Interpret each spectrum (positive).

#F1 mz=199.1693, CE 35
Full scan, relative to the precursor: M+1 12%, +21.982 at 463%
strong (>30%): 69.070 [C5H9+]
medium (5-30%): 111.117 [C8H15+] 55.055 [C4H7+] 74.097 57.070 [C4H9+]
weak (<5%): 83.086 [C6H11+] 81.070 [C6H9+] 67.054 149.991 150.002
-> Composition C12H23O2+; not identified further. It comes off at 0.8 min.

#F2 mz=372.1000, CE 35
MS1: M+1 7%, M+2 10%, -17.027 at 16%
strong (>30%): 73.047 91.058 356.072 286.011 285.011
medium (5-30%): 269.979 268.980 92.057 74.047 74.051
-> No annotation. It comes off at 0.4 min.

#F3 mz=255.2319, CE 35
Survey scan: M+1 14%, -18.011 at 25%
strong (>30%): 69.070 [C5H9+] 57.070 [C4H9+] 83.086 [C6H11+] 81.070 [C6H9+] 97.102 [C7H13+] 67.055 [C5H7+] 93.070 [C7H9+] 71.086 [C5H11+] 107.086 [C8H11+] 178.218
-> Composition C16H31O2+; not identified further. It comes off at 0.5 min.

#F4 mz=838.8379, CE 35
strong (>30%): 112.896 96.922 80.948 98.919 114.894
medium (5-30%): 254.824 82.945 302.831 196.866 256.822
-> Not annotated. It comes off at 0.7 min.

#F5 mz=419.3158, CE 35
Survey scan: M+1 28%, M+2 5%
strong (>30%): 149.024 [C8H5O3+] 71.086 [C5H11+] 85.102 [C6H13+]
medium (5-30%): 57.070 [C4H9+] 245.086 356.193 196.199
weak (<5%): 210.809
-> C26H43O4+ fits the precursor and fragments; [M+H]+ of C26H42O4. Structure not assigned. It comes off at 0.8 min.

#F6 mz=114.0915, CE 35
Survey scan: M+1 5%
strong (>30%): 114.092 [precursor]
medium (5-30%): 79.055 [C6H7+] 69.070 [C5H9+] 96.081 [C6H10N+] 55.054 [C4H7+]
weak (<5%): 97.065 [C6H9O+] 67.054 [C5H7+] 59.056
-> Composition C6H12NO+; not identified further. It comes off at 0.7 min.

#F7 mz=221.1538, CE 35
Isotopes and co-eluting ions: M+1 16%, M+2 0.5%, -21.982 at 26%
strong (>30%): 193.159 [C13H21O+] 109.102 [C8H13+] 111.081 [C7H11O+] 137.097 [C9H13O+] 121.065 [C8H9O+] 81.070 [C6H9+] 175.149 [C13H19+] 67.055 [C5H7+] 153.092 [C9H13O2+] 165.092 [C10H13O2+]
-> Composition C14H21O2+; not identified further. It comes off at 0.4 min.

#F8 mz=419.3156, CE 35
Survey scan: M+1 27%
strong (>30%): 149.024 [C8H5O3+] 71.086 [C5H11+]
medium (5-30%): 57.070 [C4H9+] 85.102 [C6H13+] 51.898 398.661 167.035 [C8H7O4+] 55.076
-> Ion C26H43O4+; neutral C26H42O4, RDBE 6; structure open. It comes off at 0.9 min.

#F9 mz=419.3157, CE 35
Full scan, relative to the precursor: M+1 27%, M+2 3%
strong (>30%): 149.024 [C8H5O3+] 71.086 [C5H11+]
medium (5-30%): 85.102 [C6H13+] 57.070 [C4H9+] 180.873 54.976
-> Formula only (level 4): C26H42O4, [M+H]+. It comes off at 0.4 min.

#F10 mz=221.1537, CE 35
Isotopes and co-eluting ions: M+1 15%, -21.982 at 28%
strong (>30%): 57.070 [C4H9+] 193.159 [C13H21O+] 111.081 [C7H11O+] 137.097 [C9H13O+] 109.102 [C8H13+] 121.065 [C8H9O+] 165.092 [C10H13O2+] 175.149 [C13H19+] 81.070 [C6H9+] 107.086 [C8H11+]
-> Composition C14H21O2+; not identified further. It comes off at 0.9 min.

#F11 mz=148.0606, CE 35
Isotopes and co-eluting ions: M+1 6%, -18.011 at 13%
strong (>30%): 84.045 [C4H6NO+]
medium (5-30%): 102.055 [C4H8NO2+] 130.050 [C5H8NO3+] 88.040 60.045 56.050 [C3H6N+]
weak (<5%): 106.050 85.029 [C4H5O2+] 148.061 [precursor] 67.069
-> [M+H]+, C5H9NO4, NC(CCC(=O)O)C(=O)O, glutamic acid [level 2]. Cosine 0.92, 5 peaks. It comes off at 0.8 min.

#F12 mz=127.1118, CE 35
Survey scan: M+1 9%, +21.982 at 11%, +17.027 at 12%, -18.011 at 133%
strong (>30%): 67.055 [C5H7+] 109.102 [C8H13+] 69.070 [C5H9+] 71.049 [C4H7O+] 81.070 [C6H9+]
medium (5-30%): 57.034 [C3H5O+] 85.065 [C5H9O+]
-> C8H15O+; most likely C8H14O as [M+H]+. No structure assigned. It comes off at 0.5 min.

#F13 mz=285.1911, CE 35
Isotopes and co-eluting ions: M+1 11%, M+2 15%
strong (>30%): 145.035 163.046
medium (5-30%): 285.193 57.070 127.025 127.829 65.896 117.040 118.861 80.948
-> Unassigned. It comes off at 0.6 min.

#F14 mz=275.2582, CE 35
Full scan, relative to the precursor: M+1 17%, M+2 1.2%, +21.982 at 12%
strong (>30%): 59.050 [C3H7O+] 71.086 [C5H11+] 85.102 [C6H13+]
medium (5-30%): 57.070 [C4H9+] 117.091 [C6H13O2+]
weak (<5%): 69.070 [C5H9+] 135.102 251.224 97.101 161.957
-> C16H35O3+; most likely C16H34O3 as [M+H]+. No structure assigned. It comes off at 0.9 min.
Chance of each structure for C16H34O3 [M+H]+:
- 1-(1-decoxypropan-2-yloxy)propan-2-ol, CCCCCCCCCCOCC(C)OCC(C)O (0.11)
- CC(C)CCCC(C)CCOCC(C)OCC(C)O (in silico) (0.08)
- not listed (0.81)

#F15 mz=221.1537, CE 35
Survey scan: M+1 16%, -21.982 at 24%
strong (>30%): 109.102 [C8H13+] 111.081 [C7H11O+] 193.160 [C13H21O+] 137.097 [C9H13O+] 81.070 [C6H9+] 165.092 [C10H13O2+] 121.065 [C8H9O+] 119.086 [C9H11+] 83.086 [C6H11+] 67.055 [C5H7+]
-> Composition C14H21O2+; not identified further. It comes off at 0.5 min.

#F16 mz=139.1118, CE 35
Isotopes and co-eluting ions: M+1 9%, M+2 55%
strong (>30%): 69.034 [C4H5O+] 139.112 [precursor]
medium (5-30%): 83.050 [C5H7O+] 97.065 [C6H9O+] 84.960 93.070 [C7H9+] 69.070 55.054 [C4H7+] 81.070 [C6H9+] 95.086 [C7H11+]
-> Level 2: Isophorone | C9H14O | [M+H]+ | C1C(=O)C=C(C)CC1(C)C. It comes off at 0.7 min.

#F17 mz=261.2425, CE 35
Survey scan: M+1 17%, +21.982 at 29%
strong (>30%): 59.050 [C3H7O+] 57.070 [C4H9+] 103.076 [C5H11O2+]
medium (5-30%): 71.086 [C5H11+] 85.102 [C6H13+]
weak (<5%): 182.009 131.873
-> C15H33O3+; most likely C15H32O3 as [M+H]+. No structure assigned. It comes off at 0.4 min.
Chance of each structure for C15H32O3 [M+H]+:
- 1-[2-(2-methoxyethoxy)ethoxy]decane, CCCCCCCCCCOCCOCCOC (0.45)
- not listed (0.55)

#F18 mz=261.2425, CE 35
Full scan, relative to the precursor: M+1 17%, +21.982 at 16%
strong (>30%): 59.050 [C3H7O+] 57.070 [C4H9+] 103.076 [C5H11O2+]
medium (5-30%): 71.086 [C5H11+] 85.102 [C6H13+] 98.985
weak (<5%): 131.118 149.981 149.998 114.092
-> C15H33O3+; most likely C15H32O3 as [M+H]+. No structure assigned. It comes off at 0.9 min.
Chance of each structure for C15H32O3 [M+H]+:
- 1-[2-(2-methoxyethoxy)ethoxy]decane, CCCCCCCCCCOCCOCCOC (0.45)
- not listed (0.55)

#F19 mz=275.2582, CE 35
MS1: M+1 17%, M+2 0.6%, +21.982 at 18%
strong (>30%): 59.050 [C3H7O+] 57.070 [C4H9+] 71.086 [C5H11+]
medium (5-30%): 85.102 [C6H13+]
weak (<5%): 117.091 [C6H13O2+] 69.070 55.055 83.086 57.034 175.184
-> C16H35O3+; most likely C16H34O3 as [M+H]+. No structure assigned. It comes off at 0.6 min.
Chance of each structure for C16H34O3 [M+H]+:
- 1-(1-decoxypropan-2-yloxy)propan-2-ol, CCCCCCCCCCOCC(C)OCC(C)O (0.11)
- CC(C)CCCC(C)CCOCC(C)OCC(C)O (in silico) (0.08)
- not listed (0.81)

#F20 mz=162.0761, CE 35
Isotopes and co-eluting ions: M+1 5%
strong (>30%): 73.029 [C3H5O2+] 116.071 [C5H10NO2+]
medium (5-30%): 70.065 [C4H8N+]
weak (<5%): 84.960
-> Composition C6H12NO4+; not identified further. It comes off at 0.4 min.

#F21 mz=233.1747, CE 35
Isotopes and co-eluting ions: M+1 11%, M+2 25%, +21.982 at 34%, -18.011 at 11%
strong (>30%): 57.034 [C3H5O+] 59.049 [C3H7O+]
medium (5-30%): 218.984 81.070 [C6H9+] 183.923 154.894 147.082
-> Composition C12H25O4+; not identified further. It comes off at 0.5 min.
Chance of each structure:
- C=CCOCC(C)OCC(C)OCC(C)O as [M+H]+ (0.05)
- Tetrapropylene glycol, CC(O)COC(C)COC(C)COC(C)CO as [M+H-H2O]+ (0.05)
- not listed (0.90)

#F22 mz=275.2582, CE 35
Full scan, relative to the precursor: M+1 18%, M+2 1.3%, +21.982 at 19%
strong (>30%): 59.050 [C3H7O+] 57.070 [C4H9+] 71.086 [C5H11+] 85.102 [C6H13+]
weak (<5%): 117.091 [C6H13O2+] 69.070 83.086 55.055 57.034 99.117
-> C16H35O3+; most likely C16H34O3 as [M+H]+. No structure assigned. It comes off at 0.4 min.
Chance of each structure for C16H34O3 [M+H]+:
- 1-(1-decoxypropan-2-yloxy)propan-2-ol, CCCCCCCCCCOCC(C)OCC(C)O (0.11)
- CC(C)CCCC(C)CCOCC(C)OCC(C)O (in silico) (0.08)
- not listed (0.81)

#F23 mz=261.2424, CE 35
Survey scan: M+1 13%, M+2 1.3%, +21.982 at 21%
strong (>30%): 59.050 [C3H7O+]
medium (5-30%): 103.076 [C5H11O2+] 57.070 [C4H9+] 71.086 [C5H11+] 85.102 [C6H13+]
weak (<5%): 121.086 [C5H13O3+] 173.061 176.968 68.082 81.071
-> C15H33O3+; most likely C15H32O3 as [M+H]+. No structure assigned. It comes off at 0.6 min.
Chance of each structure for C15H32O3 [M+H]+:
- 1-[2-(2-methoxyethoxy)ethoxy]decane, CCCCCCCCCCOCCOCCOC (0.45)
- not listed (0.55)

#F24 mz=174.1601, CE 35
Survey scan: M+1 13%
strong (>30%): 100.076 [C5H10NO+] 84.081 [C5H10N+]
medium (5-30%): 174.161 [precursor] 84.045 [C4H6NO+] 130.087 72.045 [C3H6NO+] 58.065 [C3H8N+] 114.092 [C6H12NO+] 156.150 [C8H18N3+] 107.018
-> C8H20N3O+; most likely C8H19N3O as [M+H]+. No structure assigned. It comes off at 0.8 min.
Chance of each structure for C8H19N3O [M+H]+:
- N-[3-(3-aminopropylamino)propyl]acetamide, CC(=O)NCCCNCCCN (0.21)
- not listed (0.79)

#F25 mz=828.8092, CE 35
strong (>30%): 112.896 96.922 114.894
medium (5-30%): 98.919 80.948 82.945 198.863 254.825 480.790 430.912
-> Unassigned. It comes off at 0.7 min.

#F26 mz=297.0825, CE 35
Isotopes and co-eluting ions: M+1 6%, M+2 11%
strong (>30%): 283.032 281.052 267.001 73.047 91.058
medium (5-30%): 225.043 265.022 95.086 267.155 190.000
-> Unassigned. It comes off at 0.8 min.

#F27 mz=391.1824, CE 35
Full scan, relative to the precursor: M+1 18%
strong (>30%): 128.071 [C6H10NO2+] 149.024 [C8H5O3+]
medium (5-30%): 262.141 [C10H20N3O5+] 173.093 [C7H13N2O3+] 225.044 82.065 [C5H8N+] 191.103 [C7H15N2O4+] 131.118 [C6H15N2O+] 227.040 114.092 [C6H12NO+]
-> C15H27N4O8+; most likely C15H26N4O8 as [M+H]+. No structure assigned. It comes off at 0.9 min.
Chance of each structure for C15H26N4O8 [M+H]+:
- alanyl-gamma-glutamyl-meso-diaminopimelic acid, CC(N)C(=O)NC(CCC(=O)NC(CCCC(N)C(=O)O)C(=O)O)C(=O)O (0.48)
- CC(NC(=O)C(CCCC(N)C(=O)O)NC(=O)CCC(N)C(=O)O)C(=O)O (0.07)
- not listed (0.45)

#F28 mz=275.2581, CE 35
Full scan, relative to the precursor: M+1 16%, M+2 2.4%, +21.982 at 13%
strong (>30%): 59.050 [C3H7O+] 57.070 [C4H9+] 71.086 [C5H11+] 85.102 [C6H13+]
weak (<5%): 84.045 117.091 69.070 257.125 57.034 83.061
-> C16H35O3+; most likely C16H34O3 as [M+H]+. No structure assigned. It comes off at 0.7 min.
Chance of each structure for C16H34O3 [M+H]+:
- 1-(1-decoxypropan-2-yloxy)propan-2-ol, CCCCCCCCCCOCC(C)OCC(C)O (0.11)
- CC(C)CCCC(C)CCOCC(C)OCC(C)O (in silico) (0.08)
- not listed (0.81)

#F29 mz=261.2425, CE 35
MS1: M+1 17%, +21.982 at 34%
strong (>30%): 59.050 [C3H7O+] 103.076 [C5H11O2+] 71.086 [C5H11+] 57.070 [C4H9+]
medium (5-30%): 85.102 [C6H13+]
weak (<5%): 93.899 56.001 236.985 88.046
-> C15H33O3+; most likely C15H32O3 as [M+H]+. No structure assigned. It comes off at 0.5 min.
Chance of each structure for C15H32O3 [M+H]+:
- 1-[2-(2-methoxyethoxy)ethoxy]decane, CCCCCCCCCCOCCOCCOC (0.45)
- not listed (0.55)

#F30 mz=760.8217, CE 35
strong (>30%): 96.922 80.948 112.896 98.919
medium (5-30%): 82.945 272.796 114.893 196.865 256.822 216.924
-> Not annotated. It comes off at 0.7 min.

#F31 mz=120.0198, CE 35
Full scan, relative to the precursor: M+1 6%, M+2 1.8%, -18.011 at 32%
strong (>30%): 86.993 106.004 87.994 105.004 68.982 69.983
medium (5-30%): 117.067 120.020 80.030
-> Not annotated. It comes off at 0.6 min.

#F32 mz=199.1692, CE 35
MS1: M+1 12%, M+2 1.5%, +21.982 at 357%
strong (>30%): 69.070 [C5H9+]
medium (5-30%): 111.117 [C8H15+] 55.055 [C4H7+] 74.097 83.086 [C6H11+]
weak (<5%): 57.070 [C4H9+] 71.050 67.055 98.073 174.986
-> Composition C12H23O2+; not identified further. It comes off at 0.9 min.

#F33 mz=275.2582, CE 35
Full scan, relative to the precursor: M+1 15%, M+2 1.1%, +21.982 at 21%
strong (>30%): 59.050 [C3H7O+] 57.070 [C4H9+] 71.086 [C5H11+] 85.102 [C6H13+]
weak (<5%): 117.091 69.070 57.034 55.055 97.102 99.117
-> C16H35O3+; most likely C16H34O3 as [M+H]+. No structure assigned. It comes off at 0.5 min.
Chance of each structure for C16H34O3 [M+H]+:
- 1-(1-decoxypropan-2-yloxy)propan-2-ol, CCCCCCCCCCOCC(C)OCC(C)O (0.11)
- CC(C)CCCC(C)CCOCC(C)OCC(C)O (in silico) (0.08)
- not listed (0.81)

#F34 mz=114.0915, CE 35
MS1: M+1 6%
strong (>30%): 114.092 [precursor]
medium (5-30%): 79.055 [C6H7+] 69.070 [C5H9+] 96.081 [C6H10N+]
weak (<5%): 55.055 [C4H7+] 67.055 [C5H7+] 97.065 [C6H9O+] 72.081 [C4H10N+]
-> Composition C6H12NO+; not identified further. It comes off at 0.5 min.

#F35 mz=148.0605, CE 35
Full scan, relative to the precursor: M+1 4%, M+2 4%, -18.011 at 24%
strong (>30%): 84.045 [C4H6NO+]
medium (5-30%): 56.050 [C3H6N+] 102.055 [C4H8NO2+] 130.050 [C5H8NO3+] 85.029 [C4H5O2+]
weak (<5%): 131.095
-> [M+H]+ of glutamic acid (C5H9NO4); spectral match. NC(CCC(=O)O)C(=O)O. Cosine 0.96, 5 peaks. It comes off at 0.9 min.

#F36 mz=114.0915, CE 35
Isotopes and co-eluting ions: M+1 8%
strong (>30%): 114.092 [precursor]
medium (5-30%): 79.055 [C6H7+] 69.070 [C5H9+] 96.081 [C6H10N+]
weak (<5%): 55.055 [C4H7+] 97.065 [C6H9O+]
-> Composition C6H12NO+; not identified further. It comes off at 0.4 min.

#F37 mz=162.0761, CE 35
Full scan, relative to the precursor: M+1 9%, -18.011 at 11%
strong (>30%): 73.029 [C3H5O2+] 116.071 [C5H10NO2+] 84.960
medium (5-30%): 70.065 [C4H8N+] 162.077 [precursor] 116.973
weak (<5%): 127.019 78.035 [C5H4N+] 135.984
-> Composition C6H12NO4+; not identified further. It comes off at 0.5 min.

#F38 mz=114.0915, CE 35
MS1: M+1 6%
strong (>30%): 114.092 [precursor]
medium (5-30%): 69.070 [C5H9+] 79.055 [C6H7+] 96.081 [C6H10N+] 55.054 [C4H7+]
weak (<5%): 97.065 [C6H9O+] 72.081 [C4H10N+] 67.055 [C5H7+] 88.915
-> Composition C6H12NO+; not identified further. It comes off at 0.6 min.

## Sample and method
Organism: Vibrio cholerae
MS platform: Thermo Fusion Orbitrap
Material: bacterial cells
Strain: N16961 background
Method: rp pos
Sample: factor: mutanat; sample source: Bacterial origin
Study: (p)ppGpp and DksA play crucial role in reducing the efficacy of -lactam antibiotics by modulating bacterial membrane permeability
